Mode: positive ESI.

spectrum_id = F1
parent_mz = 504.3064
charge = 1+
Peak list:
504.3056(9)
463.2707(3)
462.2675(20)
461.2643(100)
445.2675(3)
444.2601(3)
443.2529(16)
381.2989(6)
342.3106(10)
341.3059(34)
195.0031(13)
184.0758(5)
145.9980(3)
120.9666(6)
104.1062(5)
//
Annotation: LPE 18:0, C23H48NO7P, [M+Na]+ (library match). The spectrum gives chain length, not branching or attachment site. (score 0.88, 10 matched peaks). tR 7.0 min.
Fragment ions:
  145.9980 C2H6NNaO3P+
  195.0031 C3H9NaO6P+
  443.2529 C21H41NaO6P+ loss of C2H7NO
  445.2675 C21H43NaO6P+ loss of C2H5NO
  461.2643 C21H43NaO7P+ loss of C2H5N
  504.3056 precursor

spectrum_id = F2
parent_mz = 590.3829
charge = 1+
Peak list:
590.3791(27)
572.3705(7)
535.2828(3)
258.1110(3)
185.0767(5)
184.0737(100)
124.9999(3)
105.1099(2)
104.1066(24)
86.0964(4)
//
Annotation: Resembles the [M+H]+ spectrum of LPC 18:2 (m/z 520.3398); the precursor differs by +C4H6O. So [M+H]+ of C30H56NO8P. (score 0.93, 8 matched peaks). tR 6.9 min.
Fragment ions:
  86.0964 C5H12N+
  104.1066 C5H14NO+
  124.9999 C2H6O4P+
  184.0737 C5H15NO4P+
  572.3705 C30H55NO7P+ loss of H2O

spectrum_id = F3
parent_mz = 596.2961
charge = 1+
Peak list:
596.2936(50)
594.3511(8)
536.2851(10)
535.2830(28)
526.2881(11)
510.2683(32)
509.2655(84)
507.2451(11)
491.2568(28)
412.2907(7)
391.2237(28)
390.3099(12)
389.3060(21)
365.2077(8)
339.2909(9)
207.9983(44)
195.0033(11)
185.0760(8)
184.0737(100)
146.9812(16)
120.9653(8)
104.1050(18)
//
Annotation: The ion is C28H48NNaO9P+. (p = 0.98). tR 7.0 min.
Fragment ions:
  146.9812 C2H5NaO4P+
  195.0033 C3H9NaO6P+
  207.9983 C3H8NNaO6P+
  391.2237 C19H36O6P+
  491.2568 C27H40O6P+
  507.2451 C25H41NaO7P+ loss of C3H7NO2
  509.2655 C27H42O7P+ loss of CH6NNaO2
  526.2881 C25H46NNaO7P+ loss of C3H2O2
  596.2936 precursor

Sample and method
Organism or sample type: Kyphosus vaigiensis
Instrument: maXis
Preparation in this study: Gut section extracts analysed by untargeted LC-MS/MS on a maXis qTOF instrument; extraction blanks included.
Setting: farmed
Material: pyloric caeca
Treatment: mixed Sargassum and Gracilaria diet
Dataset: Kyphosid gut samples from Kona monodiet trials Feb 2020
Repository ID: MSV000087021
